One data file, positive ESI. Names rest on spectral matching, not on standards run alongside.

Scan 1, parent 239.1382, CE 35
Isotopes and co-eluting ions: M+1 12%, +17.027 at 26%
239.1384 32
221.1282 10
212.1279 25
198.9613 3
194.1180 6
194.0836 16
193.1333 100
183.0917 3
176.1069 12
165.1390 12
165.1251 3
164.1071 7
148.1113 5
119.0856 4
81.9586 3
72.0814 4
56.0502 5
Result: Composition C12H19N2O3+; not identified further. Likely class: Carboxylic acids and derivatives. (p = 0.98). tR 707 s.
Peaks:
  m/z 56.0502 C3H6N+
  m/z 148.1113 C10H14N+ (loss of C2H5NO3)
  m/z 164.1071 C10H14NO+ (loss of C2H5NO2)
  m/z 165.1390 C10H17N2+ (loss of C2H2O3)
  m/z 176.1069 C11H14NO+ (loss of CH5NO2)
  m/z 193.1333 C11H17N2O+ (loss of CH2O2)
  m/z 194.1180 C11H16NO2+ (loss of CH3NO)
  m/z 212.1279 C11H18NO3+ (loss of HCN)
  m/z 221.1282 C12H17N2O2+ (loss of H2O)
  m/z 239.1384 C12H19N2O3+ (precursor)
Structure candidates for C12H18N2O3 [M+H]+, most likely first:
  O=C(O)C1C2CNCC(C2)C2CCCC(=O)N21, p=4%
  2-amino-6-(2-formyl-5-methylpyrrol-1-yl)hexanoic acid, Cc1ccc(C=O)n1CCCCC(N)C(=O)O (in silico), p=4%
  O=C(O)C1CC2(CN1)CC1(CCCC1)NC2=O, p=3%
  none of these, p=89%

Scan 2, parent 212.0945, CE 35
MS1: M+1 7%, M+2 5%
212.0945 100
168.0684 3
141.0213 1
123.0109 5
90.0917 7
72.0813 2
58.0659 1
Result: Composition C7H18NO4S+; not identified further. Likely class: Organic sulfonic acids and derivatives. (p = 1.00). tR 668 s.
Peaks:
  m/z 58.0659 C3H8N+
  m/z 72.0813 C4H10N+
  m/z 90.0917 C4H12NO+
  m/z 123.0109 C3H7O3S+ (loss of C4H11NO)
  m/z 141.0213 C3H9O4S+ (loss of C4H9N)
  m/z 168.0684 C5H14NO3S+ (loss of C2H4O)
  m/z 212.0945 C7H18NO4S+ (precursor)

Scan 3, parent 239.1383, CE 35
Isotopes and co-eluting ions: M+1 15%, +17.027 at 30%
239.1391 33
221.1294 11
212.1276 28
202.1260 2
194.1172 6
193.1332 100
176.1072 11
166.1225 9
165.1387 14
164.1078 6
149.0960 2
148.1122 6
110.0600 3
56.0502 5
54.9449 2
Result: Composition C12H19N2O3+; not identified further. (p = 0.98). tR 620 s.
Peaks:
  m/z 56.0502 C3H6N+
  m/z 148.1122 C10H14N+ (loss of C2H5NO3)
  m/z 164.1078 C10H14NO+ (loss of C2H5NO2)
  m/z 165.1387 C10H17N2+ (loss of C2H2O3)
  m/z 166.1225 C10H16NO+ (loss of C2H3NO2)
  m/z 176.1072 C11H14NO+ (loss of CH5NO2)
  m/z 193.1332 C11H17N2O+ (loss of CH2O2)
  m/z 194.1172 C11H16NO2+ (loss of CH3NO)
  m/z 212.1276 C11H18NO3+ (loss of HCN)
  m/z 221.1294 C12H17N2O2+ (loss of H2O)
  m/z 239.1391 C12H19N2O3+ (precursor)
Structure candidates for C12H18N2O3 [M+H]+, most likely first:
  O=C(O)C1C2CNCC(C2)C2CCCC(=O)N21, p=4%
  2-amino-6-(2-formyl-5-methylpyrrol-1-yl)hexanoic acid, Cc1ccc(C=O)n1CCCCC(N)C(=O)O (in silico), p=4%
  O=C(O)C1CC2(CN1)CC1(CCCC1)NC2=O, p=3%
  none of these, p=89%

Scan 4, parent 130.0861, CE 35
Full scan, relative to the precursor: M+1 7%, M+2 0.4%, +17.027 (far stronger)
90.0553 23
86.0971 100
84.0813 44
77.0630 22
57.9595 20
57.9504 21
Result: Composition C6H12NO2+; not identified further. (p = 0.98). tR 717 s.
Peaks:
  m/z 84.0813 C5H10N+ (loss of CH2O2)
  m/z 86.0971 C5H12N+ (loss of CO2)
  m/z 90.0553 C3H8NO2+ (loss of C3H4)

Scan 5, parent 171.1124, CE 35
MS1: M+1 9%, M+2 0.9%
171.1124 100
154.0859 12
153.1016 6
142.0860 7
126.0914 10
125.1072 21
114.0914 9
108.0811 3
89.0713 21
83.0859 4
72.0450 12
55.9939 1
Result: Composition C8H15N2O2+; not identified further. (p = 0.99). tR 664 s.
Peaks:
  m/z 72.0450 C3H6NO+ (loss of C5H9NO)
  m/z 83.0859 C6H11+ (loss of C2H4N2O2)
  m/z 89.0713 C3H9N2O+ (loss of C5H6O)
  m/z 108.0811 C7H10N+ (loss of CH5NO2)
  m/z 114.0914 C6H12NO+ (loss of C2H3NO)
  m/z 125.1072 C7H13N2+ (loss of CH2O2)
  m/z 126.0914 C7H12NO+ (loss of CH3NO)
  m/z 142.0860 C7H12NO2+ (loss of CH3N)
  m/z 153.1016 C8H13N2O+ (loss of H2O)
  m/z 154.0859 C8H12NO2+ (loss of NH3)
  m/z 171.1124 C8H15N2O2+ (precursor)

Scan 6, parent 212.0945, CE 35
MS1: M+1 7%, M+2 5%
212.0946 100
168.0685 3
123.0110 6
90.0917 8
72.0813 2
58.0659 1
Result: Composition C7H18NO4S+; not identified further. Likely class: Organic sulfonic acids and derivatives. (p = 1.00). tR 644 s.
Peaks:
  m/z 58.0659 C3H8N+
  m/z 72.0813 C4H10N+
  m/z 90.0917 C4H12NO+
  m/z 123.0110 C3H7O3S+ (loss of C4H11NO)
  m/z 168.0685 C5H14NO3S+ (loss of C2H4O)
  m/z 212.0946 C7H18NO4S+ (precursor)

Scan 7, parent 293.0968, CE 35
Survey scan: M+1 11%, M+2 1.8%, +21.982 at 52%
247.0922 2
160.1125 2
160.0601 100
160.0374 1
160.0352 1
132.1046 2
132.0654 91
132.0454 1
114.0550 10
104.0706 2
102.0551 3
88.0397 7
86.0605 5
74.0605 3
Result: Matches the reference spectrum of EDTA. Formula C10H16N2O8, ion [M+H]+, structure O=C(O)CN(CCN(CC(=O)O)CC(=O)O)CC(=O)O. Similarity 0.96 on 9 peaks. tR 613 s.
Peaks:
  m/z 74.0605 C3H8NO+
  m/z 86.0605 C4H8NO+
  m/z 88.0397 C3H6NO2+
  m/z 102.0551 C4H8NO2+
  m/z 104.0706 C4H10NO2+
  m/z 114.0550 C5H8NO2+
  m/z 132.0654 C5H10NO3+
  m/z 160.0601 C6H10NO4+
  m/z 247.0922 C9H15N2O6+ (loss of CH2O2)

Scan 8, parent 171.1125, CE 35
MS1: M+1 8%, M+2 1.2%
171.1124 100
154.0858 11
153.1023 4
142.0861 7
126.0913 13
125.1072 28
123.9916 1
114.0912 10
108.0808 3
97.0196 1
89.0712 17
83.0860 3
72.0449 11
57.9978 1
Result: Composition C8H15N2O2+; not identified further. (p = 0.99). tR 640 s.
Peaks:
  m/z 72.0449 C3H6NO+ (loss of C5H9NO)
  m/z 83.0860 C6H11+ (loss of C2H4N2O2)
  m/z 89.0712 C3H9N2O+ (loss of C5H6O)
  m/z 108.0808 C7H10N+ (loss of CH5NO2)
  m/z 114.0912 C6H12NO+ (loss of C2H3NO)
  m/z 125.1072 C7H13N2+ (loss of CH2O2)
  m/z 126.0913 C7H12NO+ (loss of CH3NO)
  m/z 142.0861 C7H12NO2+ (loss of CH3N)
  m/z 153.1023 C8H13N2O+ (loss of H2O)
  m/z 154.0858 C8H12NO2+ (loss of NH3)
  m/z 171.1124 C8H15N2O2+ (precursor)
Structure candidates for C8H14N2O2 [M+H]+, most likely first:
  1,5-diazecane-2,6-dione, O=C1CCCCNC(=O)CCN1, p=10%
  none of these, p=90%

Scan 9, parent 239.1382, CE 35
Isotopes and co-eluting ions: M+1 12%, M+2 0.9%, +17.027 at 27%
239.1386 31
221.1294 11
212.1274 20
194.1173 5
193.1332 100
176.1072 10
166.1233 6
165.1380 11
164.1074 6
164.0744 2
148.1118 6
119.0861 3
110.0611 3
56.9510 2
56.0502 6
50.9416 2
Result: Composition C12H19N2O3+; not identified further. Likely class: Carboxylic acids and derivatives. (p = 0.98). tR 671 s.
Peaks:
  m/z 56.0502 C3H6N+
  m/z 148.1118 C10H14N+ (loss of C2H5NO3)
  m/z 164.1074 C10H14NO+ (loss of C2H5NO2)
  m/z 165.1380 C10H17N2+ (loss of C2H2O3)
  m/z 166.1233 C10H16NO+ (loss of C2H3NO2)
  m/z 176.1072 C11H14NO+ (loss of CH5NO2)
  m/z 193.1332 C11H17N2O+ (loss of CH2O2)
  m/z 194.1173 C11H16NO2+ (loss of CH3NO)
  m/z 212.1274 C11H18NO3+ (loss of HCN)
  m/z 221.1294 C12H17N2O2+ (loss of H2O)
  m/z 239.1386 C12H19N2O3+ (precursor)
Structure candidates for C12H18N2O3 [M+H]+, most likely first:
  O=C(O)C1C2CNCC(C2)C2CCCC(=O)N21, p=4%
  2-amino-6-(2-formyl-5-methylpyrrol-1-yl)hexanoic acid, Cc1ccc(C=O)n1CCCCC(N)C(=O)O (in silico), p=4%
  O=C(O)C1CC2(CN1)CC1(CCCC1)NC2=O, p=3%
  none of these, p=89%

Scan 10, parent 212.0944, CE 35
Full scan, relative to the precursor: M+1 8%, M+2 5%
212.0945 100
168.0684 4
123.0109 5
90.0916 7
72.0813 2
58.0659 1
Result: Composition C7H18NO4S+; not identified further. Likely class: Organic sulfonic acids and derivatives. (p = 1.00). tR 720 s.
Peaks:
  m/z 58.0659 C3H8N+
  m/z 72.0813 C4H10N+
  m/z 90.0916 C4H12NO+
  m/z 123.0109 C3H7O3S+ (loss of C4H11NO)
  m/z 168.0684 C5H14NO3S+ (loss of C2H4O)
  m/z 212.0945 C7H18NO4S+ (precursor)

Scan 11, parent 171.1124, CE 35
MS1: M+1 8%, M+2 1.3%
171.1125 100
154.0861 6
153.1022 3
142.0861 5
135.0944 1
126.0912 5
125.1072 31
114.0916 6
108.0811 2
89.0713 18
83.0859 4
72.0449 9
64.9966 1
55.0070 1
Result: Composition C8H15N2O2+; not identified further. (p = 0.99). tR 617 s.
Peaks:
  m/z 72.0449 C3H6NO+ (loss of C5H9NO)
  m/z 83.0859 C6H11+ (loss of C2H4N2O2)
  m/z 89.0713 C3H9N2O+ (loss of C5H6O)
  m/z 108.0811 C7H10N+ (loss of CH5NO2)
  m/z 114.0916 C6H12NO+ (loss of C2H3NO)
  m/z 125.1072 C7H13N2+ (loss of CH2O2)
  m/z 126.0912 C7H12NO+ (loss of CH3NO)
  m/z 142.0861 C7H12NO2+ (loss of CH3N)
  m/z 153.1022 C8H13N2O+ (loss of H2O)
  m/z 154.0861 C8H12NO2+ (loss of NH3)
  m/z 171.1125 C8H15N2O2+ (precursor)
Structure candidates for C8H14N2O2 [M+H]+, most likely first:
  1,5-diazecane-2,6-dione, O=C1CCCCNC(=O)CCN1, p=10%
  none of these, p=90%

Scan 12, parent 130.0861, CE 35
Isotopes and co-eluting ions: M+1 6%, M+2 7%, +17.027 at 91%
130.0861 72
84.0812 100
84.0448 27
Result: Likely formula C6H11NO2 ([M+H]+, ion C6H12NO2+). Likely class: Carboxylic acids and derivatives. (p = 0.91). tR 682 s.
Peaks:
  m/z 84.0448 C4H6NO+ (loss of C2H6O)
  m/z 84.0812 C5H10N+ (loss of CH2O2)
  m/z 130.0861 C6H12NO2+ (precursor)
Structure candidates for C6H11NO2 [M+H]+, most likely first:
  Pipecolic acid, O=C(O)C1CCCCN1, p=7%
  cycloleucine, NC1(C(=O)O)CCCC1, p=3%
  none of these, p=90%

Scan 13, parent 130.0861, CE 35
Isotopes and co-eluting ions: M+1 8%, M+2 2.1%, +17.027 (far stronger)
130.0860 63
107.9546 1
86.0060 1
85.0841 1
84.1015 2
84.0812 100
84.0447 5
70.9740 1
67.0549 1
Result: Likely formula C6H11NO2 ([M+H]+, ion C6H12NO2+). Likely class: Carboxylic acids and derivatives. (p = 0.95). tR 710 s.
Peaks:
  m/z 84.0447 C4H6NO+ (loss of C2H6O)
  m/z 84.0812 C5H10N+ (loss of CH2O2)
  m/z 130.0860 C6H12NO2+ (precursor)
Structure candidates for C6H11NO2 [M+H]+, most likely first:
  Pipecolic acid, O=C(O)C1CCCCN1, p=43%
  N-Methyl-L-proline, CN1CCCC1C(=O)O, p=4%
  none of these, p=53%

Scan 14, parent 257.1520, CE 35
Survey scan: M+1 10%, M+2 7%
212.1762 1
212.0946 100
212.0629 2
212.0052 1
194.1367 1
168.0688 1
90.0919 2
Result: Not annotated. tR 730 s.

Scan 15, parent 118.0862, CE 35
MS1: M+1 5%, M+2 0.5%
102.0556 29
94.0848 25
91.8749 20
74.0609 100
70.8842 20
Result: Composition C5H12NO2+; not identified further. (p = 1.00). tR 685 s.
Peaks:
  m/z 74.0609 C3H8NO+ (loss of C2H4O)
  m/z 102.0556 C4H8NO2+ (loss of CH4)

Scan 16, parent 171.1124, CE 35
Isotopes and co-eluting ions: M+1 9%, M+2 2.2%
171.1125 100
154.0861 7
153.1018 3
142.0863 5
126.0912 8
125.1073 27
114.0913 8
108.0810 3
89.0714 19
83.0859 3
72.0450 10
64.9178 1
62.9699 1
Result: Composition C8H15N2O2+; not identified further. (p = 0.99). tR 713 s.
Peaks:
  m/z 72.0450 C3H6NO+ (loss of C5H9NO)
  m/z 83.0859 C6H11+ (loss of C2H4N2O2)
  m/z 89.0714 C3H9N2O+ (loss of C5H6O)
  m/z 108.0810 C7H10N+ (loss of CH5NO2)
  m/z 114.0913 C6H12NO+ (loss of C2H3NO)
  m/z 125.1073 C7H13N2+ (loss of CH2O2)
  m/z 126.0912 C7H12NO+ (loss of CH3NO)
  m/z 142.0863 C7H12NO2+ (loss of CH3N)
  m/z 153.1018 C8H13N2O+ (loss of H2O)
  m/z 154.0861 C8H12NO2+ (loss of NH3)
  m/z 171.1125 C8H15N2O2+ (precursor)
Structure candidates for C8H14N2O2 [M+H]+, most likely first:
  1,5-diazecane-2,6-dione, O=C1CCCCNC(=O)CCN1, p=10%
  none of these, p=90%

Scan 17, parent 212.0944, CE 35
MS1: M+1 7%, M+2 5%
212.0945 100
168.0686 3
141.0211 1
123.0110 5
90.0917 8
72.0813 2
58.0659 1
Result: Composition C7H18NO4S+; not identified further. Likely class: Organic sulfonic acids and derivatives. (p = 1.00). tR 693 s.
Peaks:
  m/z 58.0659 C3H8N+
  m/z 72.0813 C4H10N+
  m/z 90.0917 C4H12NO+
  m/z 123.0110 C3H7O3S+ (loss of C4H11NO)
  m/z 141.0211 C3H9O4S+ (loss of C4H9N)
  m/z 168.0686 C5H14NO3S+ (loss of C2H4O)
  m/z 212.0945 C7H18NO4S+ (precursor)

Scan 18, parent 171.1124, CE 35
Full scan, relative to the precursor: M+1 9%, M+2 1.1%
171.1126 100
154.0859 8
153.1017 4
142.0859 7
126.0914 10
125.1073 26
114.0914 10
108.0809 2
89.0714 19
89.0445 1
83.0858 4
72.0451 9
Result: Composition C8H15N2O2+; not identified further. (p = 0.99). tR 689 s.
Peaks:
  m/z 72.0451 C3H6NO+ (loss of C5H9NO)
  m/z 83.0858 C6H11+ (loss of C2H4N2O2)
  m/z 89.0714 C3H9N2O+ (loss of C5H6O)
  m/z 108.0809 C7H10N+ (loss of CH5NO2)
  m/z 114.0914 C6H12NO+ (loss of C2H3NO)
  m/z 125.1073 C7H13N2+ (loss of CH2O2)
  m/z 126.0914 C7H12NO+ (loss of CH3NO)
  m/z 142.0859 C7H12NO2+ (loss of CH3N)
  m/z 153.1017 C8H13N2O+ (loss of H2O)
  m/z 154.0859 C8H12NO2+ (loss of NH3)
  m/z 171.1126 C8H15N2O2+ (precursor)
Structure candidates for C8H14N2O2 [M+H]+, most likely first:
  1,5-diazecane-2,6-dione, O=C1CCCCNC(=O)CCN1, p=10%
  none of these, p=90%

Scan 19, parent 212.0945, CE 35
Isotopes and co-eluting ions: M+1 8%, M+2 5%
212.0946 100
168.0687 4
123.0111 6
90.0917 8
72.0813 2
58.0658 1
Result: Composition C7H18NO4S+; not identified further. Likely class: Organic sulfonic acids and derivatives. (p = 1.00). tR 620 s.
Peaks:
  m/z 58.0658 C3H8N+
  m/z 72.0813 C4H10N+
  m/z 90.0917 C4H12NO+
  m/z 123.0111 C3H7O3S+ (loss of C4H11NO)
  m/z 168.0687 C5H14NO3S+ (loss of C2H4O)
  m/z 212.0946 C7H18NO4S+ (precursor)

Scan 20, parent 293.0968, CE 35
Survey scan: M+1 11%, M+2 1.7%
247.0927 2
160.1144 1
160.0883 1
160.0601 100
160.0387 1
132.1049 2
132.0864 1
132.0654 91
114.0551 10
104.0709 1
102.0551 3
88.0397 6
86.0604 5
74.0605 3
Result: [M+H]+, C10H16N2O8, O=C(O)CN(CCN(CC(=O)O)CC(=O)O)CC(=O)O, EDTA [level 2]. Belongs to Organic acids and derivatives > Carboxylic acids and derivatives. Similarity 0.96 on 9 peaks. tR 637 s.
Peaks:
  m/z 74.0605 C3H8NO+
  m/z 86.0604 C4H8NO+
  m/z 88.0397 C3H6NO2+
  m/z 102.0551 C4H8NO2+
  m/z 104.0709 C4H10NO2+
  m/z 114.0551 C5H8NO2+
  m/z 132.0654 C5H10NO3+
  m/z 160.0601 C6H10NO4+
  m/z 247.0927 C9H15N2O6+ (loss of CH2O2)

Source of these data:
Sample origin: Mus musculus
Mass spectrometer: Thermo Q Exactive Orbitrap
Genotype: Akita diabetic dam
Time: embryonic day 12
Material: maternal serum
Treatment: 13C-glucose infusion of dam for 3 hours
Health: diabetic pregnancy (hyperglycemic)
Study: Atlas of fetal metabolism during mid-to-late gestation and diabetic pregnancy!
